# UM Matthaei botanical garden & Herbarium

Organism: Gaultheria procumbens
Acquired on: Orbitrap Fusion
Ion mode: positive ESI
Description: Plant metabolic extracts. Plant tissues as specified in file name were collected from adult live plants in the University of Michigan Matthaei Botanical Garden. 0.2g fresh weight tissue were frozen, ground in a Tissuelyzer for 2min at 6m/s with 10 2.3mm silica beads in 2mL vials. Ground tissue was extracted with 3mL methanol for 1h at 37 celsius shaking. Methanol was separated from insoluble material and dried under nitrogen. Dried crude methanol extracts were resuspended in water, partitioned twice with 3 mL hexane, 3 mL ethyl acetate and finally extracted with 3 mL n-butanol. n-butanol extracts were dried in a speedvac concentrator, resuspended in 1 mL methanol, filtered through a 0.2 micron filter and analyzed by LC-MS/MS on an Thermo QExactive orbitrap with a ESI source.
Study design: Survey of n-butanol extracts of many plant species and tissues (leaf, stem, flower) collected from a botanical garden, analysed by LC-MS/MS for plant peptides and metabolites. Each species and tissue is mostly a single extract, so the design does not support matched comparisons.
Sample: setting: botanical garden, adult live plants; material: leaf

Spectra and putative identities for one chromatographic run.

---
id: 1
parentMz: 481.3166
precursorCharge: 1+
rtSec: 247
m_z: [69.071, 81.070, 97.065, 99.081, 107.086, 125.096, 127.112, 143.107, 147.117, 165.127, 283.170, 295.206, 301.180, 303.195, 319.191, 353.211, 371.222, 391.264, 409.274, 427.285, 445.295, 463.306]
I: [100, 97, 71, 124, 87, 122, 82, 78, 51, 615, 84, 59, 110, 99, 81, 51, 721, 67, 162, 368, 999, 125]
ann: ["C5H9+", "C6H9+", "C6H9O+", "C6H11O+", "C8H11+", "C8H13O+", "C8H15O+", "C8H15O2+", "C11H15+", "C11H17O+", null, null, null, "C19H27O3+ (loss of C8H18O4)", "C19H27O4+ (loss of C8H18O3)", null, null, "C27H35O2+ (loss of H10O5)", "C27H37O3+ (loss of H8O4)", "C27H39O4+ (loss of 3 H2O)", "C27H41O5+ (loss of 2 H2O)", "C27H43O6+ (loss of H2O)"]
Result: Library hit: Ecdysterone; C27H44O7; [M+H]+; CC(C)(O)CCC(O)C(C)(O)C1CCC2(O)C3=CC(=O)C4CC(O)C(O)CC4(C)C3CCC12C. The isomer CC(C)(O)CCC(O)C(C)(O)C1CCC2(O)C3=C(CCC12C)C1(C)CC(O)C(O)CC1C(=O)C3 fits about as well. (Steroids and steroid derivatives)

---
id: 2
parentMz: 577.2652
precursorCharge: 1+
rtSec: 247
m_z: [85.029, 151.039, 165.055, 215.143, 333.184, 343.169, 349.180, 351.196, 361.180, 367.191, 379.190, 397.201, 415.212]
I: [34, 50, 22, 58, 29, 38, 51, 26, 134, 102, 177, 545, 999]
ann: [null, "C8H7O3+", null, "C15H19O+", null, null, "C23H25O3+", null, null, "C23H27O4+", "C24H27O4+ (loss of C6H14O7)", "C24H29O5+ (loss of C6H12O6)", "C24H31O6+ (loss of C6H10O5)"]
Result: C30H41O11+; most likely C30H40O11 as [M+H]+. No structure assigned. Class: Steroids and steroid derivatives.

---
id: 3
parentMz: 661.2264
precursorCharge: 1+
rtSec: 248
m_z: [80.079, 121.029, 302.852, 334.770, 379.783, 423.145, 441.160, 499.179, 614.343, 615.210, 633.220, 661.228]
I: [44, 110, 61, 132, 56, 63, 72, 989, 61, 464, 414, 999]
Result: No confident match or formula.

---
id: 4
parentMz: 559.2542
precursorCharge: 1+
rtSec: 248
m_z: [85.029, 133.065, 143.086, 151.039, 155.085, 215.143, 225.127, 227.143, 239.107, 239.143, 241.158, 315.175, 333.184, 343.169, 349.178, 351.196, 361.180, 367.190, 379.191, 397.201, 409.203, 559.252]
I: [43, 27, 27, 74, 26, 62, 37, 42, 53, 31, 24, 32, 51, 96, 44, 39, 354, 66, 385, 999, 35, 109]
ann: ["C4H5O2+", null, null, "C8H7O3+", null, "C15H19O+", null, "C16H19O+", "C16H15O2+", null, null, null, "C23H25O2+", null, "C23H25O3+", null, "C24H25O3+ (loss of C6H14O7)", "C23H27O4+ (loss of C7H12O6)", "C24H27O4+ (loss of C6H12O6)", "C24H29O5+ (loss of C6H10O5)", null, "precursor"]
Result: Composition C30H39O10+; not identified further.

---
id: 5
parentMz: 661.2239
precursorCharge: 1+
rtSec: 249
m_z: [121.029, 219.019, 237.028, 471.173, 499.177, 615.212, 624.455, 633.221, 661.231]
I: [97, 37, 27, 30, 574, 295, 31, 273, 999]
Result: No confident match or formula.

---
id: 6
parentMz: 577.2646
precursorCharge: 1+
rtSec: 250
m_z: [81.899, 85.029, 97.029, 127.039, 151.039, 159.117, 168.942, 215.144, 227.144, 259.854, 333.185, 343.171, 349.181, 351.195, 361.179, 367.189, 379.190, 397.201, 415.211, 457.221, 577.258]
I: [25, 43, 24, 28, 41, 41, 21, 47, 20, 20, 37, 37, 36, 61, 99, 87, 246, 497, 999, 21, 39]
ann: [null, "C4H5O2+", null, null, "C8H7O3+", "C12H15+", null, "C15H19O+", null, null, null, null, null, "C23H27O3+", null, "C23H27O4+", "C24H27O4+ (loss of C6H14O7)", "C24H29O5+ (loss of C6H12O6)", "C24H31O6+ (loss of C6H10O5)", null, "precursor"]
Result: C30H41O11+; most likely C30H40O11 as [M+H]+. No structure assigned. Class: Steroids and steroid derivatives.

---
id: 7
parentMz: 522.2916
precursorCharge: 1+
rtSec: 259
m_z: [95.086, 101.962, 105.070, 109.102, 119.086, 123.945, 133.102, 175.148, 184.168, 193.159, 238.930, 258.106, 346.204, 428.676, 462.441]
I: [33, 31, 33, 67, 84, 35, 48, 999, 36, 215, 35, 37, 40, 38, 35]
ann: [null, null, null, "C8H13+", "C9H11+", null, "C10H13+", "C13H19+", null, "C13H21O+", null, null, null, null, null]
Result: C24H44NO11+; most likely C24H40O11 as [M+NH4]+. No structure assigned.

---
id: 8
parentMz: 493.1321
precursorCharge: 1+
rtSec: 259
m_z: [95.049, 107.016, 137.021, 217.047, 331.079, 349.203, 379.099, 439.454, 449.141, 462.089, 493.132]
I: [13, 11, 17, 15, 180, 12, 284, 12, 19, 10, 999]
ann: ["C6H7O+", null, "C5H6NaO3+", "C10H10NaO4+", "C15H16NaO7+ (loss of C6H10O5)", null, "C16H20NaO9+ (loss of C5H6O3)", null, "C20H26NaO10+ (loss of CO2)", null, "precursor"]
Result: C21H26NaO12+; most likely C21H26O12 as [M+Na]+. No structure assigned.

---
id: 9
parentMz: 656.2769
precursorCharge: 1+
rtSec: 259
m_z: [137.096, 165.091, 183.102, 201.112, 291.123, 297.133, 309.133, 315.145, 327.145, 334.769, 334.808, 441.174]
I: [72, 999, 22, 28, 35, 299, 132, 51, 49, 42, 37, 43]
ann: ["C9H13O+", "C10H13O2+", null, null, null, "C15H21O6+", "C16H21O6+", "C15H23O7+", "C16H23O7+", null, null, null]
Result: C27H46NO17+; most likely C27H42O17 as [M+NH4]+. No structure assigned.

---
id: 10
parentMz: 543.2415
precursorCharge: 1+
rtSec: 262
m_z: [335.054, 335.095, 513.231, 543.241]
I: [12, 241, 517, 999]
ann: [null, "C11H20NaO10+", "C23H38NaO11+ (loss of CH2O)", "precursor"]
Result: C24H40NaO12+; most likely C24H40O12 as [M+Na]+. No structure assigned.

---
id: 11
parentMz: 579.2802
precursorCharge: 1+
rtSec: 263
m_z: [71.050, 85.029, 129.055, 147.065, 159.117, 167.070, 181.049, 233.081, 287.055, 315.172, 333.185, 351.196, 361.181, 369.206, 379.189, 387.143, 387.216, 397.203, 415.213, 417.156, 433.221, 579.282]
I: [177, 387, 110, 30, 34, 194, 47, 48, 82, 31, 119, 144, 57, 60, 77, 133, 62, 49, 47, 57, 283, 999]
ann: ["C4H7O+", "C4H5O2+", "C6H9O3+", "C6H11O4+", "C12H15+", "C9H11O3+", "C9H9O4+", "C13H13O4+", "C15H11O6+", null, null, "C23H27O3+", null, "C23H29O4+", null, "C21H23O7+ (loss of C9H20O4)", "C23H31O5+ (loss of C7H12O6)", "C24H29O5+ (loss of C6H14O6)", "C24H31O6+ (loss of C6H12O5)", "C22H25O8+ (loss of C8H18O3)", "C24H33O7+ (loss of C6H10O4)", "precursor"]
Result: C30H43O11+; most likely C30H42O11 as [M+H]+. No structure assigned. Class: Steroids and steroid derivatives.

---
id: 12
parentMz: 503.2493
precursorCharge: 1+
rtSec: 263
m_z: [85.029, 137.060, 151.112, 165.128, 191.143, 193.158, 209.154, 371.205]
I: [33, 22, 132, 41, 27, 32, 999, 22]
ann: [null, null, "C10H15O+", "C11H17O+", null, null, "C13H21O2+", null]
Result: Composition C24H39O11+; not identified further. Class: Fatty Acyls.

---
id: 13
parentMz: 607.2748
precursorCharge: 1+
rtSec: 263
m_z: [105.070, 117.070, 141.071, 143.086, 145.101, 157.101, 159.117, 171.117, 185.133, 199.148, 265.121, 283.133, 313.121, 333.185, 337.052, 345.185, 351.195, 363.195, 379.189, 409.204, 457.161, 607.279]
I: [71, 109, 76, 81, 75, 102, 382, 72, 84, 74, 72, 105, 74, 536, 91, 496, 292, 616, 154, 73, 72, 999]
ann: ["C8H9+", "C9H9+", "C11H9+", "C11H11+", "C11H13+", "C12H13+", "C12H15+", "C13H15+", "C14H17+", "C15H19+", "C18H17O2+", "C18H19O3+", null, "C23H25O2+", null, null, "C23H27O3+", "C24H27O3+", "C24H27O4+", null, null, "precursor"]
Result: C31H43O12+; most likely C31H42O12 as [M+H]+. No structure assigned. Class: Steroids and steroid derivatives.

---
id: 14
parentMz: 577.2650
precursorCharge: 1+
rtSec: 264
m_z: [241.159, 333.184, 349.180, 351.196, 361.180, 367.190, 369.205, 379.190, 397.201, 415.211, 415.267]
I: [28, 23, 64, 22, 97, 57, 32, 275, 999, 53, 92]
ann: [null, null, "C23H25O3+", null, null, "C23H27O4+", null, "C24H27O4+ (loss of C6H14O7)", "C24H29O5+ (loss of C6H12O6)", "C24H31O6+ (loss of C6H10O5)", null]
Result: C30H41O11+; most likely C30H40O11 as [M+H]+. No structure assigned. Class: Steroids and steroid derivatives.

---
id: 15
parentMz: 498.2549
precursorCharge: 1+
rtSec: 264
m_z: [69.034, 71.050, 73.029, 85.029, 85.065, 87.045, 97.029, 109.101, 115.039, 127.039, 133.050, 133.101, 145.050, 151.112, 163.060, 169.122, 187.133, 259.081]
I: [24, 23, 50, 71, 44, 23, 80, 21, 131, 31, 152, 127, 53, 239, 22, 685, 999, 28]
ann: [null, null, "C3H5O2+", "C4H5O2+", "C5H9O+", null, "C5H5O2+", null, "C5H7O3+", null, "C5H9O4+", "C10H13+", "C6H9O4+", "C10H15O+", null, "C10H17O2+", "C10H19O3+", null]
Result: C21H40NO12+; most likely C21H36O12 as [M+NH4]+. No structure assigned.

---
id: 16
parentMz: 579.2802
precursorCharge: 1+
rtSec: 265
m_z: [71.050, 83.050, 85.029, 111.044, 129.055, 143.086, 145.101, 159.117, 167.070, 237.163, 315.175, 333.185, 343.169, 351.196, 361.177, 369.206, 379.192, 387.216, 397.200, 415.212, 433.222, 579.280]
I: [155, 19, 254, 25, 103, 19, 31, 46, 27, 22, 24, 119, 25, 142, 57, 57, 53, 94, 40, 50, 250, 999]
ann: ["C4H7O+", "C5H7O+", "C4H5O2+", "C6H7O2+", "C6H9O3+", "C11H11+", "C11H13+", "C12H15+", "C9H11O3+", "C18H21+", "C23H23O+", null, null, "C23H27O3+", null, "C23H29O4+", null, "C23H31O5+ (loss of C7H12O6)", "C24H29O5+ (loss of C6H14O6)", "C24H31O6+ (loss of C6H12O5)", "C24H33O7+ (loss of C6H10O4)", "precursor"]
Result: C30H43O11+; most likely C30H42O11 as [M+H]+. No structure assigned. Class: Steroids and steroid derivatives.

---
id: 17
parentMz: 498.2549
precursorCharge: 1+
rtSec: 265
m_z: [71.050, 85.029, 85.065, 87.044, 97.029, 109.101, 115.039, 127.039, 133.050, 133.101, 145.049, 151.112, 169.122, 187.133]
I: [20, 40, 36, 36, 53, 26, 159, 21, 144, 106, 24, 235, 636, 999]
ann: [null, "C4H5O2+", null, null, "C5H5O2+", null, "C5H7O3+", null, "C5H9O4+", "C10H13+", null, "C10H15O+", "C10H17O2+", "C10H19O3+"]
Result: C21H40NO12+; most likely C21H36O12 as [M+NH4]+. No structure assigned.

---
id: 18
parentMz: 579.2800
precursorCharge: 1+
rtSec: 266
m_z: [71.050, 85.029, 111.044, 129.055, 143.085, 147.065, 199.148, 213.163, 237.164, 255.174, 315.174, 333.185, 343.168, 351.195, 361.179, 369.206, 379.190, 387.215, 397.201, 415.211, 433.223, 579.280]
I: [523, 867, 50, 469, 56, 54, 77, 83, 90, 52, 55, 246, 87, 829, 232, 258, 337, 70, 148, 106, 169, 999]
ann: ["C4H7O+", "C4H5O2+", "C6H7O2+", "C6H9O3+", "C11H11+", "C6H11O4+", "C15H19+", "C16H21+", "C18H21+", "C18H23O+", "C23H23O+", null, null, "C23H27O3+", null, "C23H29O4+", null, null, "C24H29O5+ (loss of C6H14O6)", "C24H31O6+ (loss of C6H12O5)", "C24H33O7+ (loss of C6H10O4)", "precursor"]
Result: C30H43O11+; most likely C30H42O11 as [M+H]+. No structure assigned. Class: Steroids and steroid derivatives.

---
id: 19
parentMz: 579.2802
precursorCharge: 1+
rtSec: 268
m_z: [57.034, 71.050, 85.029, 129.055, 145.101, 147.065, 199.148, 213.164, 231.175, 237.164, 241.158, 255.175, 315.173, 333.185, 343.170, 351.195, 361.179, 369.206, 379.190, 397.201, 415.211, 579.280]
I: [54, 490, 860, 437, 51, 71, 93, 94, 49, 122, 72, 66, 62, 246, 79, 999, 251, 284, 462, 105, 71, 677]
ann: ["C3H5O+", "C4H7O+", "C4H5O2+", "C6H9O3+", "C11H13+", "C6H11O4+", "C15H19+", "C16H21+", "C16H23O+", "C18H21+", "C17H21O+", "C18H23O+", "C23H23O+", null, null, "C23H27O3+", null, "C23H29O4+", null, "C24H29O5+ (loss of C6H14O6)", "C24H31O6+ (loss of C6H12O5)", "precursor"]
Result: C30H43O11+; most likely C30H42O11 as [M+H]+. No structure assigned. Class: Steroids and steroid derivatives.

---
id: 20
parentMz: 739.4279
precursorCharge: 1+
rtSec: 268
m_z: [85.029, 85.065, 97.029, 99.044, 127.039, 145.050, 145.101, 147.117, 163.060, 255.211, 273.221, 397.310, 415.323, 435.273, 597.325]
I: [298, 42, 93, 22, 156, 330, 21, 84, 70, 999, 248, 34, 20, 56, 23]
ann: ["C4H5O2+", "C5H9O+", "C5H5O2+", null, "C6H7O3+", "C6H9O4+", null, "C11H15+", "C6H11O5+", "C19H27+", "C19H29O+", null, null, "C25H39O6+", null]
Result: Composition C39H63O13+; not identified further. Class: Steroids and steroid derivatives.
